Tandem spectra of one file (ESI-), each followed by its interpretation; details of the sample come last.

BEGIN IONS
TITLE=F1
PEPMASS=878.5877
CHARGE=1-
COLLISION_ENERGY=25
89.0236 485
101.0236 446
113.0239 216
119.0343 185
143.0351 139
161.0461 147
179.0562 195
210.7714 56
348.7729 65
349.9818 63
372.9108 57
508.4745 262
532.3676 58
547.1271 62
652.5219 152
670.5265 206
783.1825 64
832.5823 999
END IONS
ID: The ion is C45H84NO15-. Class: Sphingolipids. tR 472 s.
Peak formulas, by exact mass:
m/z 832.5823 C44H82NO13- (CH2O2 lost)
m/z 670.5265 C38H72NO8-
m/z 508.4745 C32H62NO3-
m/z 179.0562 C6H11O6-
m/z 161.0461 C6H9O5-
m/z 143.0351 C6H7O4-
m/z 113.0239 C5H5O3-

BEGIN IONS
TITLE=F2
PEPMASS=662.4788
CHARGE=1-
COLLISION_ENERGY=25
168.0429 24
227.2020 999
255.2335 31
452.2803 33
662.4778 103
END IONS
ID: The ion is C35H69NO8P-. Class: Glycerophospholipids. tR 474 s.
Peak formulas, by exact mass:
m/z 662.4778 C35H69NO8P- precursor
m/z 227.2020 C14H27O2-

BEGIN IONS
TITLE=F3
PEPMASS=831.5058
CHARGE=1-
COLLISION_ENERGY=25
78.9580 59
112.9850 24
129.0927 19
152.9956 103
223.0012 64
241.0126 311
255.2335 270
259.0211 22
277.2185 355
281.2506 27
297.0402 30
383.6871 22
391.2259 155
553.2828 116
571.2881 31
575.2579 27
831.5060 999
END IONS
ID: Head-group and chain ions give phosphatidylinositol: PI 16:0_18:3, C43H77O13P, [M-H]-. Chain lengths come from the fragments; sn-positions and double-bond positions are open. tR 475 s.
Peak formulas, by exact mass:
m/z 831.5060 C43H76O13P- precursor
m/z 391.2259 C19H36O6P-
m/z 277.2185 C18H29O2-
m/z 255.2335 C16H31O2-
m/z 241.0126 C6H10O8P-
m/z 223.0012 C6H8O7P-
m/z 152.9956 C3H6O5P-
m/z 129.0927 C7H13O2-

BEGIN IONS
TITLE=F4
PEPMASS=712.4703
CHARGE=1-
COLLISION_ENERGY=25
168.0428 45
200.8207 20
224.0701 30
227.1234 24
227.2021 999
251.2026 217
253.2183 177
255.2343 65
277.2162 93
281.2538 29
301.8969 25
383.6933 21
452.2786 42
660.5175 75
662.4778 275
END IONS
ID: [M+Cl]- of PC 28:0, C36H72NO8P. tR 475 s.
Peak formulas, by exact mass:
m/z 255.2343 C16H31O2-
m/z 253.2183 C16H29O2-
m/z 251.2026 C16H27O2-
m/z 227.2021 C14H27O2-
m/z 168.0428 C4H11NO4P-

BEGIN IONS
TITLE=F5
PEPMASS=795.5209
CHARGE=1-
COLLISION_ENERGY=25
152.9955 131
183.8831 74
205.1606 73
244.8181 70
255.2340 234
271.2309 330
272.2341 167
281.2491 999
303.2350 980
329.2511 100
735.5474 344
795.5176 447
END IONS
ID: Lipid: PG 18:1_20:4 (C44H77O10P, [M-H]-). Double-bond positions are not determined. tR 480 s.
Peak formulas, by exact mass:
m/z 795.5176 C44H76O10P- precursor
m/z 281.2491 C18H33O2-
m/z 255.2340 C16H31O2-
m/z 205.1606 C14H21O-
m/z 152.9955 C3H6O5P-

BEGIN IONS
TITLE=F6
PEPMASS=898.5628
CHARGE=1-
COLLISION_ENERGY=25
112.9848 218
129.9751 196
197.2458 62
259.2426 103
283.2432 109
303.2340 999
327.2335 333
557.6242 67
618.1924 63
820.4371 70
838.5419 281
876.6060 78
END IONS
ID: Lipid: PC 20:4_22:6 (C50H80NO8P, [M+HCOO]-). tR 480 s.
Peak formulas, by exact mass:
m/z 838.5419 C49H77NO8P- (C2H4O2 lost)
m/z 327.2335 C22H31O2-
m/z 303.2340 C20H31O2-
m/z 283.2432 C21H31-

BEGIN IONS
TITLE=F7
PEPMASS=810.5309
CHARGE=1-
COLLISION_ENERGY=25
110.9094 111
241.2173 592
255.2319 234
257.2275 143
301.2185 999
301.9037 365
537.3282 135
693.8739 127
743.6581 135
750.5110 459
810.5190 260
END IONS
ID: PC 15:0_20:5, C43H76NO8P, [M+HCOO]-; phosphatidylcholine by its class-specific fragments. tR 481 s.
Peak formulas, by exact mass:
m/z 750.5110 C42H73NO8P- (C2H4O2 lost)
m/z 301.2185 C20H29O2-
m/z 257.2275 C19H29-
m/z 241.2173 C15H29O2-

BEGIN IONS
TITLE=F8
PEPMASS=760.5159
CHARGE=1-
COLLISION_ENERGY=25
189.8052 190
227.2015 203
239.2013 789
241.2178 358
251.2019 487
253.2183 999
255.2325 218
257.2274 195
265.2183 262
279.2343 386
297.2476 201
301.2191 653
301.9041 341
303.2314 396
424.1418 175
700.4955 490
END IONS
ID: Fragments are those of a phosphatidylcholine. Mass fits PC 31:2, C39H74NO8P, as [M+HCOO]-. tR 482 s.
Peak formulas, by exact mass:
m/z 700.4955 C38H71NO8P- (C2H4O2 lost)
m/z 301.2191 C20H29O2-
m/z 297.2476 C21H31N-•
m/z 279.2343 C18H31O2-
m/z 265.2183 C17H29O2-
m/z 257.2274 C19H29-
m/z 253.2183 C16H29O2-
m/z 251.2019 C16H27O2-
m/z 241.2178 C15H29O2-
m/z 227.2015 C14H27O2-

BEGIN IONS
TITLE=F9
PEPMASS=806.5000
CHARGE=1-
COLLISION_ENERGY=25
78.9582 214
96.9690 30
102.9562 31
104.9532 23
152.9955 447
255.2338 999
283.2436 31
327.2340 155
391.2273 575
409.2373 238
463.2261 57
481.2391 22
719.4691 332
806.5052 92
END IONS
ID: phosphatidylserine; PS 16:0_22:6; C44H74NO10P; [M-H]-. tR 482 s.
Peak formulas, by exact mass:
m/z 806.5052 C44H73NO10P- precursor
m/z 719.4691 C41H68O8P- (C3H5NO2 lost)
m/z 463.2261 C25H36O6P-
m/z 409.2373 C19H38O7P-
m/z 391.2273 C19H36O6P-
m/z 327.2340 C22H31O2-
m/z 255.2338 C16H31O2-
m/z 152.9955 C3H6O5P-

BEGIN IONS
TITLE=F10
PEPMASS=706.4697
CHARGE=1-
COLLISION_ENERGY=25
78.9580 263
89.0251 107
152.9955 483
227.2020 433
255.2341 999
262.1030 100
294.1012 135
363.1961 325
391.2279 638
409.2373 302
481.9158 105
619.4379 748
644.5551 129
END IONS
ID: Lipid: PS 14:0_16:0 (C36H70NO10P, [M-H]-). The spectrum gives chain length, not branching or attachment site. tR 485 s.
Peak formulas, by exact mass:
m/z 619.4379 C33H64O8P- (C3H5NO2 lost)
m/z 409.2373 C19H38O7P-
m/z 363.1961 C17H32O6P-
m/z 255.2341 C16H31O2-
m/z 227.2020 C14H27O2-
m/z 152.9955 C3H6O5P-
m/z 89.0251 C3H5O3-

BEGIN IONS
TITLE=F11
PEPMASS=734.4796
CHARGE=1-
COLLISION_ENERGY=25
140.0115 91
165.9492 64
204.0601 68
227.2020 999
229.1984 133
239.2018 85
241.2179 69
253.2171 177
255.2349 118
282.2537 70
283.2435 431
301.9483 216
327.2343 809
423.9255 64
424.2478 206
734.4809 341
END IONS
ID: Head-group and chain ions give phosphatidylethanolamine: PE 14:0_22:6, C41H70NO8P, [M-H]-. Double-bond positions are not determined. tR 488 s.
Peak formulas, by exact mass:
m/z 734.4809 C41H69NO8P- precursor
m/z 424.2478 C19H39NO7P-
m/z 327.2343 C22H31O2-
m/z 283.2435 C21H31-
m/z 241.2179 C15H29O2-
m/z 239.2018 C15H27O2-
m/z 227.2020 C14H27O2-
m/z 140.0115 C2H7NO4P-

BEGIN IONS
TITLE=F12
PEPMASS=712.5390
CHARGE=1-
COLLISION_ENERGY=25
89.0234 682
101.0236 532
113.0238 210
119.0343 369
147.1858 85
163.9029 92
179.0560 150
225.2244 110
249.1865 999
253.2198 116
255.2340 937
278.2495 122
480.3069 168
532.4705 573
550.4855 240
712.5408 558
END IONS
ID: C40H74NO9-; most likely C40H75NO9 as [M-H]-. No structure assigned. Class: Sphingolipids. tR 494 s.
Peak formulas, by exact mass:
m/z 712.5408 C40H74NO9- precursor
m/z 550.4855 C34H64NO4- (C6H10O5 lost)
m/z 278.2495 C18H32NO-
m/z 255.2340 C16H31O2-
m/z 249.1865 C16H25O2-
m/z 179.0560 C6H11O6-
m/z 113.0238 C5H5O3-

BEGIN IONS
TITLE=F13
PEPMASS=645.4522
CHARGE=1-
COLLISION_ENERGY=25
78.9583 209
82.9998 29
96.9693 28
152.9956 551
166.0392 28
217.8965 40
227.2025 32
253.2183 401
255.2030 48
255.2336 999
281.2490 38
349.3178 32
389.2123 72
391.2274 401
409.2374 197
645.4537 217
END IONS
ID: Head-group and chain ions give phosphatidic acid: PA 16:0_16:1, C35H67O8P, [M-H]-. tR 495 s.
Peak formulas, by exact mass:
m/z 645.4537 C35H66O8P- precursor
m/z 409.2374 C19H38O7P-
m/z 391.2274 C19H36O6P-
m/z 255.2336 C16H31O2-
m/z 253.2183 C16H29O2-
m/z 152.9956 C3H6O5P-

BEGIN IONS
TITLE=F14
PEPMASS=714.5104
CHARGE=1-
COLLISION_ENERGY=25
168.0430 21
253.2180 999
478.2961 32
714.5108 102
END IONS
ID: C39H73NO8P-; most likely C39H74NO8P as [M-H]-. No structure assigned. Class: Glycerophospholipids. tR 496 s.
Peak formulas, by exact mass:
m/z 714.5108 C39H73NO8P- precursor
m/z 253.2180 C16H29O2-
Possible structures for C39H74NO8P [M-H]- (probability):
CCCCCCC=CCCCCCCCC(=O)OCC(COP(=O)(O)OCCN(C)C)OC(=O)CCCCCCCC=CCCCCCC: 22%
something else: 78%

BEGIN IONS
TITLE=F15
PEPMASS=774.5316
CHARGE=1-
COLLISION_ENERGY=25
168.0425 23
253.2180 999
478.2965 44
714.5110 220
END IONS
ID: Head-group and chain ions give phosphatidylcholine: PC 16:1_16:1, C40H76NO8P, [M+HCOO]-. tR 498 s.
Peak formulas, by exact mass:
m/z 714.5110 C39H73NO8P- (C2H4O2 lost)
m/z 478.2965 C23H45NO7P-
m/z 253.2180 C16H29O2-

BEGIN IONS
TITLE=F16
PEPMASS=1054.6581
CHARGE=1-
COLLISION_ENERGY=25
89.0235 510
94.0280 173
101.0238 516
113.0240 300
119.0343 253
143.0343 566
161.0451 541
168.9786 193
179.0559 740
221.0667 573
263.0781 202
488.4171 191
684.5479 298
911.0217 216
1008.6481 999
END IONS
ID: The ion is C52H96NO20-. Class: Sphingolipids. tR 498 s.
Peak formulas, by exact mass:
m/z 1008.6481 C51H94NO18- (CH2O2 lost)
m/z 263.0781 C10H15O8-
m/z 221.0667 C8H13O7-
m/z 179.0559 C6H11O6-
m/z 161.0451 C6H9O5-
m/z 113.0240 C5H5O3-
m/z 101.0238 C4H5O3-

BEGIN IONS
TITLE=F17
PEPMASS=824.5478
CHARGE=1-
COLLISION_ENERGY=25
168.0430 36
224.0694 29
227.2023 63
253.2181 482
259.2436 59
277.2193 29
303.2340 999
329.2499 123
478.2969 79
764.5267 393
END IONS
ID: Fragments are those of a phosphatidylcholine. Mass fits PC 16:1_20:4, C44H78NO8P, as [M+HCOO]-. Double-bond positions are not determined. tR 500 s.
Peak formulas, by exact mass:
m/z 764.5267 C43H75NO8P- (C2H4O2 lost)
m/z 329.2499 C22H33O2-
m/z 303.2340 C20H31O2-
m/z 259.2436 C19H31-
m/z 253.2181 C16H29O2-
m/z 227.2023 C14H27O2-

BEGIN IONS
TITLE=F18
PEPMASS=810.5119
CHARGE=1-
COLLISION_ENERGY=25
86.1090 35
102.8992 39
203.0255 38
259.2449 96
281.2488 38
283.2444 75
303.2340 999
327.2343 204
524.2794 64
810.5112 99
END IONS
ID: C47H73NO8P-; most likely C47H74NO8P as [M-H]-. No structure assigned. Class: Glycerophospholipids. tR 501 s.
Peak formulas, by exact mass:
m/z 810.5112 C47H73NO8P- precursor
m/z 524.2794 C27H43NO7P-
m/z 327.2343 C22H31O2-
m/z 303.2340 C20H31O2-
m/z 283.2444 C21H31-
m/z 259.2449 C19H31-

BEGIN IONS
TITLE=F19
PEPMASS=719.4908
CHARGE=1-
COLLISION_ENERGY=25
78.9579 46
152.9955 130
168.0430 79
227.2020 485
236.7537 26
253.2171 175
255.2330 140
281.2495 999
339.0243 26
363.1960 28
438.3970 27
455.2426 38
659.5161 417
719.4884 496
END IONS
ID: Head-group and chain ions give phosphatidylglycerol (or its isomer BMP): PG 14:0_18:1, C38H73O10P, [M-H]-. Double-bond positions are not determined. tR 501 s.
Peak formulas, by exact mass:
m/z 719.4884 C38H72O10P- precursor
m/z 281.2495 C18H33O2-
m/z 255.2330 C16H31O2-
m/z 253.2171 C16H29O2-
m/z 227.2020 C14H27O2-
m/z 152.9955 C3H6O5P-

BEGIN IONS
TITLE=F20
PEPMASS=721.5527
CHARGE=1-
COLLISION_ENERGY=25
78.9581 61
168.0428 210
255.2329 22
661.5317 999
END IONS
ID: Fragments are those of a sphingomyelin. Mass fits SM 32:0;O2, C37H77N2O6P, as [M+HCOO]-. tR 503 s.
Peak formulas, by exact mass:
m/z 661.5317 C36H74N2O6P- (C2H4O2 lost)
m/z 168.0428 C4H11NO4P-

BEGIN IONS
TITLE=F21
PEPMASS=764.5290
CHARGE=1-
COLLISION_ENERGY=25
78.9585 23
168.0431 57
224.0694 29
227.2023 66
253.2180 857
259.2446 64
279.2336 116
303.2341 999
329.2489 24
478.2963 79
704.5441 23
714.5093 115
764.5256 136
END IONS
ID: The ion is C43H75NO8P-. Class: Glycerophospholipids. tR 504 s.
Peak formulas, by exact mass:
m/z 764.5256 C43H75NO8P- precursor
m/z 714.5093 C39H73NO8P- (C4H2 lost)
m/z 478.2963 C23H45NO7P-
m/z 303.2341 C20H31O2-
m/z 279.2336 C18H31O2-
m/z 259.2446 C19H31-
m/z 253.2180 C16H29O2-
m/z 227.2023 C14H27O2-
m/z 168.0431 C4H11NO4P-

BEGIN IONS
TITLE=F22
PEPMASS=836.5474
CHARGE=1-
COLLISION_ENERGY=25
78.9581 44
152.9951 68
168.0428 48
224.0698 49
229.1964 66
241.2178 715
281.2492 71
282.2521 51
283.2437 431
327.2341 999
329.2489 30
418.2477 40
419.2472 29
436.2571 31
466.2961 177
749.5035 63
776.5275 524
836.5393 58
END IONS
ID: PC 15:0_22:6, C45H78NO8P, [M+HCOO]-; phosphatidylcholine by its class-specific fragments. Double-bond positions are not determined. tR 510 s.
Peak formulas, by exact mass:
m/z 836.5393 C46H79NO10P- precursor
m/z 776.5275 C44H75NO8P- (C2H4O2 lost)
m/z 466.2961 C22H45NO7P-
m/z 327.2341 C22H31O2-
m/z 283.2437 C21H31-
m/z 281.2492 C18H33O2-
m/z 241.2178 C15H29O2-
m/z 229.1964 C17H25-
m/z 224.0698 C7H15NO5P-
m/z 168.0428 C4H11NO4P-

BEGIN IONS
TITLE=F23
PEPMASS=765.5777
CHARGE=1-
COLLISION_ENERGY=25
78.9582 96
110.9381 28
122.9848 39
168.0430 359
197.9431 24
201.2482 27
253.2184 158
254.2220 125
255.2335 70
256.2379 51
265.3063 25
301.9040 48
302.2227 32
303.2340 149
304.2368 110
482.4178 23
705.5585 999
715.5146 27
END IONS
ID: [M+HCOO]- of SM 34:0;O3, C39H81N2O7P. tR 512 s.
Peak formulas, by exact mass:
m/z 705.5585 C38H78N2O7P- (C2H4O2 lost)
m/z 303.2340 C20H31O2-
m/z 255.2335 C16H31O2-
m/z 253.2184 C16H29O2-
m/z 168.0430 C4H11NO4P-

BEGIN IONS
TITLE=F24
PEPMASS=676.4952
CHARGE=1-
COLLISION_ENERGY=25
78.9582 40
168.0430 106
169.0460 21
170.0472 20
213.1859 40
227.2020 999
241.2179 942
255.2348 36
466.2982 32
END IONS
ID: The ion is C36H71NO8P-. Class: Glycerophospholipids. tR 513 s.
Peak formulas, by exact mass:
m/z 241.2179 C15H29O2-
m/z 227.2020 C14H27O2-
m/z 168.0430 C4H11NO4P-

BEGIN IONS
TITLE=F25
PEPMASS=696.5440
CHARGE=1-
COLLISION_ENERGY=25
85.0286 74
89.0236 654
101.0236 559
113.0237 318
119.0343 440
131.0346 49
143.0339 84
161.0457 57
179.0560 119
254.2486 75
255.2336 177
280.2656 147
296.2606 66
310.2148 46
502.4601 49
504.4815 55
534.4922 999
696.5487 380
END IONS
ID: [M-H]- of HexCer 34:2;O2, C40H75NO8. tR 514 s.
Peak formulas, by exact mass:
m/z 696.5487 C40H74NO8- precursor
m/z 534.4922 C34H64NO3- (C6H10O5 lost)
m/z 504.4815 C33H62NO2- (C7H12O6 lost)
m/z 296.2606 C18H34NO2-
m/z 280.2656 C18H34NO-
m/z 255.2336 C16H31O2-
m/z 179.0560 C6H11O6-
m/z 161.0457 C6H9O5-
m/z 131.0346 C5H7O4-
m/z 119.0343 C4H7O4-

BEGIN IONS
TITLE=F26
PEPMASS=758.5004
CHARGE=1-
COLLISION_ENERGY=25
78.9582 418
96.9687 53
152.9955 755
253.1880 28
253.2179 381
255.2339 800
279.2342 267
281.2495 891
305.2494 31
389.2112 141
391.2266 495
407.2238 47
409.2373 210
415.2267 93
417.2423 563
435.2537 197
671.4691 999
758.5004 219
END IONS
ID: PS 34:2, C40H74NO10P, [M-H]-; phosphatidylserine by its class-specific fragments. Sum composition; the individual chains are not resolved. tR 515 s.
Peak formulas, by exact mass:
m/z 758.5004 C40H73NO10P- precursor
m/z 671.4691 C37H68O8P- (C3H5NO2 lost)
m/z 435.2537 C21H40O7P-
m/z 417.2423 C21H38O6P-
m/z 415.2267 C21H36O6P-
m/z 409.2373 C19H38O7P-
m/z 407.2238 C26H31O4-
m/z 391.2266 C19H36O6P-
m/z 389.2112 C19H34O6P-
m/z 281.2495 C18H33O2-
m/z 279.2342 C18H31O2-
m/z 255.2339 C16H31O2-
m/z 253.2179 C16H29O2-
m/z 152.9955 C3H6O5P-

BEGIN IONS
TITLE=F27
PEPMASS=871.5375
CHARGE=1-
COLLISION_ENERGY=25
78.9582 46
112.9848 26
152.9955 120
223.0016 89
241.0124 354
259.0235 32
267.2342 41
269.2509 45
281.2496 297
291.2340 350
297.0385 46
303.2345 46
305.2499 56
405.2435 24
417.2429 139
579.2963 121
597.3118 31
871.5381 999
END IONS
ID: Head-group and chain ions give phosphatidylinositol: PI 18:1_19:3, C46H81O13P, [M-H]-. Double-bond positions are not determined. tR 516 s.
Peak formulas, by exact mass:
m/z 871.5381 C46H80O13P- precursor
m/z 579.2963 C27H48O11P-
m/z 417.2429 C21H38O6P-
m/z 405.2435 C20H38O6P-
m/z 305.2499 C20H33O2-
m/z 303.2345 C20H31O2-
m/z 297.0385 C9H14O9P-
m/z 291.2340 C19H31O2-
m/z 281.2496 C18H33O2-
m/z 267.2342 C17H31O2-
m/z 259.0235 C6H12O9P-
m/z 241.0124 C6H10O8P-
m/z 223.0016 C6H8O7P-
m/z 152.9955 C3H6O5P-

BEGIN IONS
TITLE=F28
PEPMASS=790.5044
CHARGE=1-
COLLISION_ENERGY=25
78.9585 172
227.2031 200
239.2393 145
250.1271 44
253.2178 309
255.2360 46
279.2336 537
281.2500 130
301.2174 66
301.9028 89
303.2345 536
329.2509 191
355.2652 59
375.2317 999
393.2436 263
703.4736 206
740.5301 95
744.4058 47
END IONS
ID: [M-H]- of PS O-38:7, C44H74NO9P. tR 517 s.
Peak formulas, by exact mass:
m/z 703.4736 C41H68O7P- (C3H5NO2 lost)
m/z 393.2436 C26H33O3-
m/z 375.2317 C19H36O5P-
m/z 355.2652 C24H35O2-
m/z 303.2345 C20H31O2-
m/z 301.2174 C20H29O2-
m/z 281.2500 C18H33O2-
m/z 279.2336 C18H31O2-
m/z 253.2178 C16H29O2-
m/z 239.2393 C16H31O-
m/z 227.2031 C14H27O2-
m/z 78.9585 O3P-

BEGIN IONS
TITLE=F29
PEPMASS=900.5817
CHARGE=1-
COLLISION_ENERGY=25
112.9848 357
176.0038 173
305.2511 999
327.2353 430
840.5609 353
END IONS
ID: [M+HCOO]- of PC 20:3_22:6, C50H82NO8P (rule-based lipid annotation). Double-bond positions are not determined. tR 518 s.

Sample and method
Organism: Homo sapiens
MS platform: ABI Sciex 6600 TripleTOF
Preparation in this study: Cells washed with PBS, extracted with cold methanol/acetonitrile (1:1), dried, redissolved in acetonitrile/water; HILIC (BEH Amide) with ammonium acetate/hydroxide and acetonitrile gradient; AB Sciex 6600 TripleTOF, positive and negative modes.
Sample metadata: genotype: circLARP2 knockout; strain: PLC/PRF/5 (PLC) hepatocellular carcinoma cell line; material: Cultured cells; chromatography: HILIC; ACQUITY UPLC BEH Amide (100 x 2.1mm,1.7um)
Study: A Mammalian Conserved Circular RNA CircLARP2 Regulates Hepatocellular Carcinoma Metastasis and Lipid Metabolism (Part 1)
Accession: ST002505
